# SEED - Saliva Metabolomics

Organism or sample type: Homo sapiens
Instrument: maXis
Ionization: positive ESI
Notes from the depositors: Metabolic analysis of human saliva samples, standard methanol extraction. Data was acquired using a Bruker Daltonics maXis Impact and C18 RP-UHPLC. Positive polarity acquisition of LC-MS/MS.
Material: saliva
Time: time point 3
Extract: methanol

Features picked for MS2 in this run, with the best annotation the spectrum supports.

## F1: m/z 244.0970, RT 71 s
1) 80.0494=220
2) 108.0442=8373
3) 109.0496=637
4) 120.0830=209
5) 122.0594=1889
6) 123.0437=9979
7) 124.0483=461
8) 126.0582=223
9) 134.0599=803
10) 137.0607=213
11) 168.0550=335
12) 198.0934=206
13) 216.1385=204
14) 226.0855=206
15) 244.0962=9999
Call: C14H14NO3+; most likely C14H13NO3 as [M+H]+. No structure assigned.
Assigned peaks: 108.0442 = C6H6NO+ (loss of C8H8O2); 122.0594 = C7H8NO+ (loss of C7H6O2); 123.0437 = C7H7O2+ (loss of C7H7NO); 134.0599 = C8H8NO+ (loss of C6H6O2); 244.0962 = C14H14NO3+ precursor

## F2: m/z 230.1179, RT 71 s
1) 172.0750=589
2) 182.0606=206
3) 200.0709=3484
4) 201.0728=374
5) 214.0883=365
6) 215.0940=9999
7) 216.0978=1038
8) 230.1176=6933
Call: C14H16NO2+; most likely C14H15NO2 as [M+H]+. No structure assigned.
Assigned peaks: 172.0750 = C11H10NO+ (loss of C3H6O); 200.0709 = C12H10NO2+ (loss of C2H6); 215.0940 = C13H13NO2+•; 230.1176 = C14H16NO2+ precursor

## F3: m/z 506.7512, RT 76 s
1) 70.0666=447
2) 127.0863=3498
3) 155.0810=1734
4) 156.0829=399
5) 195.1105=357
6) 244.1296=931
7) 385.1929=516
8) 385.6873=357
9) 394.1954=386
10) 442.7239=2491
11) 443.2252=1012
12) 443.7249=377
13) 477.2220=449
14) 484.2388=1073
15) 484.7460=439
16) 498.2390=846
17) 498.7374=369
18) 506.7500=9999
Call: Unassigned.

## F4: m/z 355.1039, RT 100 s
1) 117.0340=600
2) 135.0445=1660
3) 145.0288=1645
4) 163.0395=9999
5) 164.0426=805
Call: Putatively Chlorogenic Acid (C16H18O9, [M+H]+): O(C(=O)C=Cc1ccc(O)c(O)c1)C1CC(O)(C(=O)O)CC(O)C1O The isomer Cryptochlorogenic acid (O=C(C=Cc1ccc(O)c(O)c1)OC1C(O)CC(O)(C(=O)O)CC1O) fits about as well. Class: Organic oxygen compounds / Organooxygen compounds.
Assigned peaks: 117.0340 = C8H5O+; 135.0445 = C8H7O2+; 145.0288 = C9H5O2+; 163.0395 = C9H7O3+ (loss of C7H12O6)

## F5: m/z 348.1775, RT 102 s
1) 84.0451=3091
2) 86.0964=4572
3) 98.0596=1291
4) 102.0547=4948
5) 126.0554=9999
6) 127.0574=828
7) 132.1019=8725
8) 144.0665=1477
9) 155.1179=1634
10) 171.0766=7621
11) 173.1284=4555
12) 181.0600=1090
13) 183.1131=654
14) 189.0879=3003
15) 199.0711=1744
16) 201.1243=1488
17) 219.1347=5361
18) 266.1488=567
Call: C14H26N3O7+; most likely C14H25N3O7 as [M+H]+. No structure assigned. Likely class: Polypeptides.
Ranked candidates for C14H25N3O7 [M+H]+: Glu-Ser-Leu, CC(C)CC(NC(=O)C(CO)NC(=O)C(N)CCC(=O)O)C(=O)O (10%); Glu-Ser-Ile, CCC(C)C(NC(=O)C(CO)NC(=O)C(N)CCC(=O)O)C(=O)O (4%); other (86%)
Assigned peaks: 84.0451 = C4H6NO+; 86.0964 = C5H12N+; 98.0596 = C5H8NO+; 102.0547 = C4H8NO2+; 126.0554 = C6H8NO2+; 132.1019 = C6H14NO2+; 155.1179 = C8H15N2O+ (loss of C6H11NO6); 171.0766 = C7H11N2O3+ (loss of C7H15NO4); 173.1284 = C8H17N2O2+ (loss of C6H9NO5); 181.0600 = C8H9N2O3+ (loss of C6H17NO4); 183.1131 = C9H15N2O2+ (loss of C5H11NO5); 189.0879 = C10H11N3O+•; 199.0711 = C8H11N2O4+ (loss of C6H15NO3); 201.1243 = C12H15N3+•; 219.1347 = C12H17N3O+•; 266.1488 = C13H20N3O3+ (loss of CH6O4)

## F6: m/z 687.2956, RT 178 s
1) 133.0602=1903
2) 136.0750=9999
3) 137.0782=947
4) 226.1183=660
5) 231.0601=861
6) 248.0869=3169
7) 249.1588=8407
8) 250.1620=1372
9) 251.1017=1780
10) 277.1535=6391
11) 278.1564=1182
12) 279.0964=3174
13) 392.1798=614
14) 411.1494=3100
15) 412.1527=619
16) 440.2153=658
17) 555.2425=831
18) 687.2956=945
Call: C32H43N6O11+; most likely C32H42N6O11 as [M+H]+. No structure assigned.
Ranked candidates for C32H42N6O11 [M+H]+: CC(C)CC(NC(=O)C(N)Cc1ccc(O)cc1)C(=O)NC(Cc1ccc(O)cc1)C(=O)NC(CC(=O)O)C(=O)NC(CC(N)=O)C(=O)O (30%); CCC(C)C(NC(=O)C(N)Cc1ccc(O)cc1)C(=O)NC(Cc1ccc(O)cc1)C(=O)NC(CC(=O)O)C(=O)NC(CC(N)=O)C(=O)O (in silico) (5%); other (65%)
Assigned peaks: 133.0602 = C4H9N2O3+; 136.0750 = C8H10NO+; 226.1183 = C10H16N3O3+; 231.0601 = C8H11N2O6+; 248.0869 = C8H14N3O6+; 249.1588 = C14H21N2O2+; 277.1535 = C15H21N2O3+; 392.1798 = C19H26N3O6+; 411.1494 = C17H23N4O8+; 687.2956 = C32H43N6O11+ precursor

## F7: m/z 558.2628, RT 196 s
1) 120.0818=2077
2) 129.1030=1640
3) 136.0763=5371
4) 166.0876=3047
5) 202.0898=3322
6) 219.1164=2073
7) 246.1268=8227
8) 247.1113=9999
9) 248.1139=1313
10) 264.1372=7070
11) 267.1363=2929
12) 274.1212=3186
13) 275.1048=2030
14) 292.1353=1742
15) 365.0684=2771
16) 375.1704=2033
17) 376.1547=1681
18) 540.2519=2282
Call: Formula C27H33F2N7O4 ([M+H]+), rings plus double bonds: 14. No structure assigned.
Assigned peaks: 120.0818 = C5H11FNO+; 136.0763 = C5H11FNO2+; 166.0876 = C6H13FNO3+; 202.0898 = C7H10F2N5+; 365.0684 = C13H9F2N7O4+•; 540.2519 = C27H32F2N7O3+ (loss of H2O)

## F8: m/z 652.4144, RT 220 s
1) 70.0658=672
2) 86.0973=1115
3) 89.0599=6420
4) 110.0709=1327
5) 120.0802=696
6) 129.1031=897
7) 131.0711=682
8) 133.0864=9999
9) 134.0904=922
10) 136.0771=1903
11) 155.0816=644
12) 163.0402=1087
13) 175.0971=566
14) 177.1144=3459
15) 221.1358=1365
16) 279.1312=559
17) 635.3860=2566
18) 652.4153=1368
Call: Composition C28H62NO15+; not identified further. Likely class: Organooxygen compounds.
Assigned peaks: 89.0599 = C4H9O2+; 133.0864 = C6H13O3+; 177.1144 = C11H15NO+•; 635.3860 = C28H59O15+ (loss of NH3); 652.4153 = C28H62NO15+ precursor

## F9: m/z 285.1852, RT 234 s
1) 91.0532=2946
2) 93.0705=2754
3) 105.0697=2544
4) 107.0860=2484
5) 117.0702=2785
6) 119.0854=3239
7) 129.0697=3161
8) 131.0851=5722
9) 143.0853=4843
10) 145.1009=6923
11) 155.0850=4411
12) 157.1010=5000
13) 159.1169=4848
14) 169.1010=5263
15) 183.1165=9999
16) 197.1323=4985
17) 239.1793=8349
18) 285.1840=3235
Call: Composition C19H25O2+; not identified further.
Assigned peaks: 91.0532 = C7H7+ (loss of C12H18O2); 93.0705 = C7H9+ (loss of C12H16O2); 105.0697 = C8H9+ (loss of C11H16O2); 107.0860 = C8H11+ (loss of C11H14O2); 117.0702 = C9H9+ (loss of C10H16O2); 119.0854 = C9H11+ (loss of C10H14O2); 129.0697 = C10H9+ (loss of C9H16O2); 131.0851 = C10H11+ (loss of C9H14O2); 143.0853 = C11H11+ (loss of C8H14O2); 145.1009 = C11H13+ (loss of C8H12O2); 155.0850 = C12H11+ (loss of C7H14O2); 157.1010 = C12H13+ (loss of C7H12O2); 159.1169 = C12H15+ (loss of C7H10O2); 169.1010 = C13H13+ (loss of C6H12O2); 183.1165 = C14H15+ (loss of C5H10O2); 197.1323 = C15H17+ (loss of C4H8O2); 239.1793 = C18H23+ (loss of CH2O2); 285.1840 = C19H25O2+ precursor

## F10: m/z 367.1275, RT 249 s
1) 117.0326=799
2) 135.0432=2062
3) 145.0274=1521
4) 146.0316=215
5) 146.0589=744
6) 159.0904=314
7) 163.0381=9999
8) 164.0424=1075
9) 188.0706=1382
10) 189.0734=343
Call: Neutral formula C20H18N2O5 ([M+H]+); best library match N-Caffeoyltryptophan, SMILES OC(=O)C(Cc1c[nH]c2ccccc12)NC(=O)C=Cc1ccc(O)c(O)c1. Belongs to Carboxylic acids and derivatives.
Assigned peaks: 117.0326 = C8H5O+; 135.0432 = C8H7O2+ (*C=Cc1ccc(O)c(O)c1); 145.0274 = C9H5O2+; 146.0589 = C9H8NO+; 159.0904 = C10H11N2+ tryptophan immonium; 163.0381 = C9H7O3+ caffeoyl acylium; 188.0706 = C11H10NO2+ (*C(Cc1c[nH]c2ccccc12)C(=O)O)

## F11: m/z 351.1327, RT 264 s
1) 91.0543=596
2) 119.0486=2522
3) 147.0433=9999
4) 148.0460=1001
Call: C20H19N2O4+; most likely C20H18N2O4 as [M+H]+. No structure assigned.
Ranked candidates for C20H18N2O4 [M+H]+: O=C(C=Cc1ccc(O)cc1)NC(Cc1c[nH]c2ccccc12)C(=O)O (38%); other (62%)
Assigned peaks: 91.0543 = C7H7+; 119.0486 = C8H7O+; 147.0433 = C9H7O2+

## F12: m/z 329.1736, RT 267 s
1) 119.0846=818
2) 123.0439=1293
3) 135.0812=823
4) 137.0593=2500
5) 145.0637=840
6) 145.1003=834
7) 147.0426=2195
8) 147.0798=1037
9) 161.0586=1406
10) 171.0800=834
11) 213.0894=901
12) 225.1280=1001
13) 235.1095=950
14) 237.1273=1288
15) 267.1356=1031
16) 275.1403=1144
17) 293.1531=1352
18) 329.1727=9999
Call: Composition C20H25O4+; not identified further.
Assigned peaks: 119.0846 = C9H11+; 123.0439 = C7H7O2+; 137.0593 = C8H9O2+ (loss of C12H16O2); 145.0637 = C10H9O+ (loss of C10H16O3); 145.1003 = C11H13+ (loss of C9H12O4); 147.0426 = C9H7O2+ (loss of C11H18O2); 147.0798 = C10H11O+ (loss of C10H14O3); 161.0586 = C10H9O2+ (loss of C10H16O2); 171.0800 = C12H11O+ (loss of C8H14O3); 213.0894 = C14H13O2+ (loss of C6H12O2); 225.1280 = C16H17O+ (loss of C4H8O3); 235.1095 = C17H15O+ (loss of C3H10O3); 237.1273 = C17H17O+ (loss of C3H8O3); 267.1356 = C18H19O2+ (loss of C2H6O2); 275.1403 = C20H19O+ (loss of 3 H2O); 293.1531 = C20H21O2+ (loss of 2 H2O); 329.1727 = C20H25O4+ precursor
